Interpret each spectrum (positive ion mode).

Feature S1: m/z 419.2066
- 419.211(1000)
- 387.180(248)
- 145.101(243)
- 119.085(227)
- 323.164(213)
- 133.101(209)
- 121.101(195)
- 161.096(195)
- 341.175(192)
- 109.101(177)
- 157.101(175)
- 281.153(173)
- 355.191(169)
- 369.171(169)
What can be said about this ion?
No confident match or formula. tR 497 s.

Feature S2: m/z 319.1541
- 287.128(1000) [C17H19O4+ (loss of CH4O)]
- 319.153(777) [C18H23O5+ (precursor)]
- 305.138(523) [C17H21O5+ (loss of CH2)]
- 213.127(489) [C15H17O+]
- 301.179(482)
- 199.111(416) [C14H15O+]
- 227.107(408) [C15H15O2+ (loss of C3H8O3)]
- 259.134(386) [C16H19O3+ (loss of C2H4O2)]
- 171.117(364) [C13H15+]
- 185.132(313) [C14H17+]
- 157.101(286) [C12H13+]
- 241.122(283) [C16H17O2+ (loss of C2H6O3)]
- 273.184(282)
- 145.101(277) [C11H13+]
What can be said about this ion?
Ion formula C18H23O5+; adduct and structure open. Confidence 1.00. tR 500 s.

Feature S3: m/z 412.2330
- 377.197(1000) [C21H29O6+ (loss of H2O + NH3)]
- 345.170(509) [C20H25O5+ (loss of CH9NO2)]
- 359.185(468) [C21H27O5+ (loss of 2 H2O + NH3)]
- 363.180(448) [C20H27O6+ (loss of CH7NO)]
- 299.164(426) [C19H23O3+]
- 331.191(391) [C20H27O4+ (loss of CH7NO3)]
- 317.175(389) [C19H25O4+ (loss of C2H9NO3)]
- 395.211(385)
- 327.159(381) [C20H23O4+ (loss of CH11NO3)]
- 257.155(309)
- 349.202(309) [C20H29O5+ (loss of CH5NO2)]
- 303.159(277) [C18H23O4+]
- 331.154(260) [C19H23O5+ (loss of C2H11NO2)]
- 363.142(257)
Identity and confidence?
C21H34NO7+; most likely C21H30O7 as [M+NH4]+. No structure assigned. Confidence 0.96. tR 500 s.

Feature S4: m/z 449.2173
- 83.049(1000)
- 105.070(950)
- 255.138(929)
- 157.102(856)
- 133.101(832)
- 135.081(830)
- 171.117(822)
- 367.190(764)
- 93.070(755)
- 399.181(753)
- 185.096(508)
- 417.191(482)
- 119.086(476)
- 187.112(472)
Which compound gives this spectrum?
Not annotated. tR 500 s.

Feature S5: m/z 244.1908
- 212.165(1000) [C12H22NO2+ (loss of CH4O)]
- 149.133(237) [C11H17+ (loss of C2H9NO3)]
- 166.159(199) [C11H20N+ (loss of C2H6O3)]
- 167.143(145) [C11H19O+ (loss of C2H7NO2)]
- 83.086(85) [C6H11+]
- 191.179(79)
- 107.085(73) [C8H11+]
- 121.101(70) [C9H13+]
- 93.070(66) [C7H9+]
- 109.101(63) [C8H13+]
- 95.086(62) [C7H11+]
- 81.070(62) [C6H9+]
- 159.117(60) [C12H15+ (loss of CH11NO3)]
- 184.169(57) [C11H22NO+ (loss of C2H4O2)]
Which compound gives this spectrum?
C13H26NO3+; most likely C13H25NO3 as [M+H]+. No structure assigned. Confidence 1.00. tR 499 s.

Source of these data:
Source given for the study: environmental samples
Mass spectrometer: Q Exactive
Study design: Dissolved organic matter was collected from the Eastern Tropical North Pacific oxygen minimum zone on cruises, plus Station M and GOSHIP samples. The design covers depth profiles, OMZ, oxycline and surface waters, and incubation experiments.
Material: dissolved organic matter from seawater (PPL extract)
Extract: solid phase extraction (PPL), methanol
Method: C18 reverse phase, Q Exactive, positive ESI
Study: Lab ETNP 2017 and 2018
